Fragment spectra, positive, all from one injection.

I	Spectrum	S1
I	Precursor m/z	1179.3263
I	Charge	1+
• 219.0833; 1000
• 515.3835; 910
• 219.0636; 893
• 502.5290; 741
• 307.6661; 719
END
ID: Not annotated. Eluted at 557 s. Energy setting: 30.

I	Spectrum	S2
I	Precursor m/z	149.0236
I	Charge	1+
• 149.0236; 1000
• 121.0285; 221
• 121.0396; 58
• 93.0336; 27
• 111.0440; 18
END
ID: The ion is C8H5O3+. Confidence 1.00. Eluted at 559 s. Energy setting: 30.
Annotated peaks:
- 149.0236 C8H5O3+ (precursor)
- 121.0285 C7H5O2+ (loss of CO)
- 93.0336 C6H5O+ (loss of C2O2)

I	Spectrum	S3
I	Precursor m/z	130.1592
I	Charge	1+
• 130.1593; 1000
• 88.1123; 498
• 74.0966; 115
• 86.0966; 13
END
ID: The ion is C8H20N+. Confidence 1.00. Eluted at 559 s. Energy setting: 30.
Annotated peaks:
- 130.1593 C8H20N+ (precursor)
- 88.1123 C5H14N+ (loss of C3H6)
- 74.0966 C4H12N+ (loss of C4H8)

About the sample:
Source: Arabidopsis thaliana
Mass spectrometer: Thermo Q Exactive HF hybrid Orbitrap
Material: plant tissue
Method: lipidomics, CSH C18, positive mode
Data set: Arabidopsis Nit1 knockout metabolomics
